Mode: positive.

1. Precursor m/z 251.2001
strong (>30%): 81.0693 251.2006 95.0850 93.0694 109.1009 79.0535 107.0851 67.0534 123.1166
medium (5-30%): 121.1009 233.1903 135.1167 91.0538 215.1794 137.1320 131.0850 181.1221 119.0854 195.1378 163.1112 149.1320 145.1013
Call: The ion is C16H27O2+. Likely class: Fatty Acyls. RT = 825 s.
Annotated peaks: m/z 251.2006 C16H27O2+ precursor; m/z 215.1794 C16H23+ loss of 2 H2O; m/z 195.1378 C12H19O2+ loss of C4H8; m/z 181.1221 C11H17O2+ loss of C5H10; m/z 163.1112 C11H15O+ loss of C5H12O; m/z 149.1320 C11H17+; m/z 137.1320 C10H17+; m/z 135.1167 C10H15+; m/z 131.0850 C10H11+; m/z 123.1166 C9H15+; m/z 121.1009 C9H13+; m/z 119.0854 C9H11+; m/z 109.1009 C8H13+; m/z 107.0851 C8H11+; m/z 95.0850 C7H11+; m/z 93.0694 C7H9+; m/z 91.0538 C7H7+; m/z 81.0693 C6H9+; m/z 79.0535 C6H7+; m/z 67.0534 C5H7+

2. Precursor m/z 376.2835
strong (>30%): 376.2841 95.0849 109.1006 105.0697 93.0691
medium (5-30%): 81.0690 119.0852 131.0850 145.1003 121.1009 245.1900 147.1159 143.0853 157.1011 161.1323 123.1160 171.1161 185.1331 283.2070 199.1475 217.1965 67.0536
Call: The ion is C23H38NO3+. Likely class: Carboxylic acids and derivatives. RT = 830 s.
Annotated peaks: m/z 376.2841 C23H38NO3+ precursor; m/z 245.1900 C17H25O+; m/z 199.1475 C15H19+; m/z 171.1161 C13H15+; m/z 161.1323 C12H17+; m/z 157.1011 C12H13+; m/z 147.1159 C11H15+; m/z 145.1003 C11H13+; m/z 143.0853 C11H11+; m/z 131.0850 C10H11+; m/z 123.1160 C9H15+; m/z 121.1009 C9H13+; m/z 119.0852 C9H11+; m/z 109.1006 C8H13+; m/z 105.0697 C8H9+; m/z 95.0849 C7H11+; m/z 93.0691 C7H9+; m/z 81.0690 C6H9+; m/z 67.0536 C5H7+

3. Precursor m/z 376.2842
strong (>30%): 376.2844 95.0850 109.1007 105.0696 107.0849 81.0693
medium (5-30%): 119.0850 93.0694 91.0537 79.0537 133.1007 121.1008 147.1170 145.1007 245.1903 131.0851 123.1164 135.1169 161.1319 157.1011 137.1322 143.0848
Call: The ion is C23H38NO3+. RT = 831 s.
Annotated peaks: m/z 376.2844 C23H38NO3+ precursor; m/z 245.1903 C17H25O+; m/z 161.1319 C12H17+; m/z 157.1011 C12H13+; m/z 147.1170 C11H15+; m/z 145.1007 C11H13+; m/z 143.0848 C11H11+; m/z 137.1322 C10H17+; m/z 135.1169 C10H15+; m/z 133.1007 C10H13+; m/z 131.0851 C10H11+; m/z 123.1164 C9H15+; m/z 121.1008 C9H13+; m/z 119.0850 C9H11+; m/z 109.1007 C8H13+; m/z 107.0849 C8H11+; m/z 105.0696 C8H9+; m/z 95.0850 C7H11+; m/z 93.0694 C7H9+; m/z 91.0537 C7H7+; m/z 81.0693 C6H9+; m/z 79.0537 C6H7+

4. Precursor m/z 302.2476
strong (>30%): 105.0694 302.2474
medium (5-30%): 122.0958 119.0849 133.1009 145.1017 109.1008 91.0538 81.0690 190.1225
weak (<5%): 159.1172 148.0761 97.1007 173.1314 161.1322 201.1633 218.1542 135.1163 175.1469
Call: The ion is C20H32NO+. RT = 832 s.
Annotated peaks: m/z 302.2474 C20H32NO+ precursor; m/z 190.1225 C12H16NO+; m/z 159.1172 C12H15+; m/z 148.0761 C9H10NO+; m/z 145.1017 C11H13+; m/z 133.1009 C10H13+; m/z 122.0958 C8H12N+; m/z 119.0849 C9H11+; m/z 109.1008 C8H13+; m/z 105.0694 C8H9+; m/z 97.1007 C7H13+; m/z 91.0538 C7H7+; m/z 81.0690 C6H9+

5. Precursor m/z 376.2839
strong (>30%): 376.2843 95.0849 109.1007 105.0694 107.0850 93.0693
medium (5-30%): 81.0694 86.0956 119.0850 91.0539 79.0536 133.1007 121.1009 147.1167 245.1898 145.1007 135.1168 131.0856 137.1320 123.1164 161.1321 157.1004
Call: Likely formula C23H37NO3 ([M+H]+, ion C23H38NO3+). RT = 833 s.
Annotated peaks: m/z 376.2843 C23H38NO3+ precursor; m/z 245.1898 C17H25O+; m/z 161.1321 C12H17+; m/z 157.1004 C12H13+; m/z 147.1167 C11H15+; m/z 145.1007 C11H13+; m/z 137.1320 C10H17+; m/z 135.1168 C10H15+; m/z 133.1007 C10H13+; m/z 131.0856 C10H11+; m/z 123.1164 C9H15+; m/z 121.1009 C9H13+; m/z 119.0850 C9H11+; m/z 109.1007 C8H13+; m/z 107.0850 C8H11+; m/z 105.0694 C8H9+; m/z 95.0849 C7H11+; m/z 93.0693 C7H9+; m/z 91.0539 C7H7+; m/z 86.0956 C5H12N+; m/z 81.0694 C6H9+; m/z 79.0536 C6H7+

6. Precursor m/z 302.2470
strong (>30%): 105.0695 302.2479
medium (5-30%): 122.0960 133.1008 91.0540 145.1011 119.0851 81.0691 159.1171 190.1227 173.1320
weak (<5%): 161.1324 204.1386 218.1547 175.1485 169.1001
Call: The ion is C20H32NO+. RT = 834 s.
Annotated peaks: m/z 302.2479 C20H32NO+ precursor; m/z 190.1227 C12H16NO+; m/z 173.1320 C13H17+; m/z 159.1171 C12H15+; m/z 145.1011 C11H13+; m/z 133.1008 C10H13+; m/z 122.0960 C8H12N+; m/z 119.0851 C9H11+; m/z 105.0695 C8H9+; m/z 91.0540 C7H7+; m/z 81.0691 C6H9+

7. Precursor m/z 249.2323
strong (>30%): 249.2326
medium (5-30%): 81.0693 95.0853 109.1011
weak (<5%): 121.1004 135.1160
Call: The ion is C16H29N2+. RT = 837 s.
Annotated peaks: m/z 249.2326 C16H29N2+ precursor; m/z 135.1160 C10H15+; m/z 121.1004 C9H13+; m/z 109.1011 C8H13+; m/z 95.0853 C7H11+; m/z 81.0693 C6H9+

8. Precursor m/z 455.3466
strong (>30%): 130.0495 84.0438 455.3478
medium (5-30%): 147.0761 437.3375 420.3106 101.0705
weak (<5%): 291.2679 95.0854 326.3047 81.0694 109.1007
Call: Likely formula C25H46N2O5 ([M+H]+, ion C25H47N2O5+). RT = 838 s.
Annotated peaks: m/z 455.3478 C25H47N2O5+ precursor; m/z 437.3375 C25H45N2O4+ loss of H2O; m/z 420.3106 C25H42NO4+ loss of H2O + NH3; m/z 291.2679 C20H35O+; m/z 147.0761 C5H11N2O3+; m/z 130.0495 C5H8NO3+; m/z 101.0705 C4H9N2O+; m/z 95.0854 C7H11+; m/z 84.0438 C4H6NO+

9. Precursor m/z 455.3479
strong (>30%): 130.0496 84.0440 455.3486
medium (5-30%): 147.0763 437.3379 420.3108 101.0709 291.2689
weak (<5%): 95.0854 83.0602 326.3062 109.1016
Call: Likely formula C25H46N2O5 ([M+H]+, ion C25H47N2O5+). Likely class: Carboxylic acids and derivatives. RT = 839 s.
Annotated peaks: m/z 455.3486 C25H47N2O5+ precursor; m/z 437.3379 C25H45N2O4+ loss of H2O; m/z 420.3108 C25H42NO4+ loss of H2O + NH3; m/z 147.0763 C5H11N2O3+; m/z 130.0496 C5H8NO3+; m/z 101.0709 C4H9N2O+; m/z 95.0854 C7H11+; m/z 84.0440 C4H6NO+

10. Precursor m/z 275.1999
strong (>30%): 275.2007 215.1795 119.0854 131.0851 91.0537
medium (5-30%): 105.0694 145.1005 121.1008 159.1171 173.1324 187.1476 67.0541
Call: The ion is C18H27O2+. RT = 840 s.
Annotated peaks: m/z 275.2007 C18H27O2+ precursor; m/z 215.1795 C16H23+ loss of C2H4O2; m/z 187.1476 C14H19+ loss of C4H8O2; m/z 173.1324 C13H17+; m/z 159.1171 C12H15+; m/z 145.1005 C11H13+; m/z 131.0851 C10H11+; m/z 121.1008 C9H13+; m/z 119.0854 C9H11+; m/z 105.0694 C8H9+; m/z 91.0537 C7H7+; m/z 67.0541 C5H7+

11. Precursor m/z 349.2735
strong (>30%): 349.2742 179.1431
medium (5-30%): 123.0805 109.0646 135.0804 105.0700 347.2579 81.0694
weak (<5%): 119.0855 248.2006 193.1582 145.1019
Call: The ion is C22H37O3+. RT = 847 s.
Annotated peaks: m/z 349.2742 C22H37O3+ precursor; m/z 179.1431 C12H19O+; m/z 135.0804 C9H11O+; m/z 123.0805 C8H11O+; m/z 119.0855 C9H11+; m/z 109.0646 C7H9O+; m/z 105.0700 C8H9+; m/z 81.0694 C6H9+

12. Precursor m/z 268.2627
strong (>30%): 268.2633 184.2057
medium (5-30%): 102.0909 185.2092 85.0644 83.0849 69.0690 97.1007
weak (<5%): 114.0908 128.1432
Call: Likely formula C17H33NO ([M+H]+, ion C17H34NO+). RT = 848 s.
Annotated peaks: m/z 268.2633 C17H34NO+ precursor; m/z 184.2057 C12H26N+ loss of C5H8O; m/z 114.0908 C6H12NO+; m/z 102.0909 C5H12NO+; m/z 97.1007 C7H13+; m/z 85.0644 C5H9O+; m/z 83.0849 C6H11+; m/z 69.0690 C5H9+

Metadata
Sample origin: Dichothrix
Acquired on: impact II
Preparation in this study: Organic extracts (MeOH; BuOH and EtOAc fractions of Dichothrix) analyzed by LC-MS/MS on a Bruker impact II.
Extract: ethyl acetate
Dataset: Sea Urchin Feeding studies
